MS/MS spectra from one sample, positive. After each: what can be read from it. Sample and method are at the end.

spec = Spectrum(spectrum=1, precursor_charge="1+", precursor=440.4090, ms2={95.0858: (4.9, "C7H11+"), 102.0913: (9.9, "C5H12NO+"), 123.1143: 4.7, 172.9529: 3.4, 184.0722: 4.3, 283.2626: (45.8, "C18H35O2+ (loss of C9H19NO)"), 284.2671: 15.5, 300.2906: (15.5, "C18H38NO2+ (loss of C9H16O)"), 301.2910: 5.6, 340.2633: 3.3, 340.3213: (100.0, "C21H42NO2+ (loss of C6H12O)"), 341.3250: 20.7, 438.4966: 4.3, 440.4117: (41.9, "C27H54NO3+ (precursor)")})
Annotation: Ion C27H54NO3+, likely [M+H]+ of C27H53NO3; structure open. (p = 0.96). RT 436 s.
Ranked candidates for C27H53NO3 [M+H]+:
  CCCCCCCCCCCCCCCC(=O)OCCN1C(C)(C)CC(O)CC1(C)C (in silico), p=21%
  other, p=79%

spec = Spectrum(spectrum=2, precursor_charge="1+", precursor=270.3156, ms2={71.0871: 9.0, 85.1018: (10.4, "C6H13+ (loss of C12H27N)"), 270.3158: (100.0, "C18H40N+ (precursor)")})
Annotation: Ion formula C18H40N+; adduct and structure open. (p = 1.00). RT 443 s.

spec = Spectrum(spectrum=3, precursor_charge="1+", precursor=326.3780, ms2={184.2047: 7.4, 186.2218: (17.5, "C12H28N+ (loss of C10H20)"), 187.2249: 3.0, 300.9007: 2.5, 326.3782: (100.0, "C22H48N+ (precursor)")})
Annotation: Ion formula C22H48N+; adduct and structure open. (p = 1.00). RT 445 s.

spec = Spectrum(spectrum=4, precursor_charge="1+", precursor=338.3421, ms2={69.0712: 40.1, 81.0706: (37.6, "C6H9+"), 83.0866: (95.5, "C6H11+"), 93.0706: (39.8, "C7H9+"), 95.0859: (72.8, "C7H11+"), 97.0652: (50.8, "C6H9O+"), 97.1014: (92.8, "C7H13+"), 100.0760: (63.6, "C5H10NO+"), 107.0857: (55.0, "C8H11+"), 109.1019: (50.8, "C8H13+"), 111.0805: (50.6, "C7H11O+"), 111.1168: (42.0, "C8H15+"), 114.0917: (74.2, "C6H12NO+"), 121.1014: (77.2, "C9H13+"), 125.0963: (46.4, "C8H13O+"), 128.1074: (45.4, "C7H14NO+"), 135.1172: (100.0, "C10H15+"), 139.1117: (42.0, "C9H15O+ (loss of C13H29N)"), 149.1325: (74.1, "C11H17+ (loss of C11H27NO)"), 303.3046: (43.3, "C22H39+ (loss of H2O + NH3)"), 321.3149: (42.3, "C22H41O+ (loss of NH3)"), 338.3419: (99.2, "C22H44NO+ (precursor)")})
Annotation: Ion formula C22H44NO+; adduct and structure open. Likely class: Fatty Acyls. (p = 1.00). RT 549 s.

spec = Spectrum(spectrum=5, precursor_charge="1+", precursor=675.6768, ms2={95.0860: (5.1, "C7H11+"), 97.1012: (8.4, "C7H13+"), 100.0768: (4.3, "C5H10NO+"), 109.1021: (4.2, "C8H13+"), 111.1176: (5.2, "C8H15+"), 114.0907: (5.7, "C6H12NO+"), 125.1335: (4.8, "C9H17+"), 128.1072: (4.9, "C7H14NO+"), 135.1165: (4.6, "C10H15+"), 139.1118: (4.3, "C9H15O+"), 142.1210: 4.0, 149.1328: (8.0, "C11H17+"), 163.1495: 5.4, 184.0743: 20.8, 226.2144: 4.1, 303.3062: (16.7, "C22H39+"), 321.3144: (26.6, "C22H41O+"), 322.3174: 5.2, 337.1040: 7.5, 338.3426: (100.0, "C22H44NO+"), 339.3448: 23.6, 340.3447: 3.9})
Annotation: Ion formula C44H87N2O2+; adduct and structure open. (p = 0.99). RT 550 s.

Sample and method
Species: Mus musculus
MS platform: impact
Preparation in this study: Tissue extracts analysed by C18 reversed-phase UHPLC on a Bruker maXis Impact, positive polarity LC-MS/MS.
Run details: material: vagina; treatment: GBS colonization; method: C18 RP-UHPLC positive maXis Impact
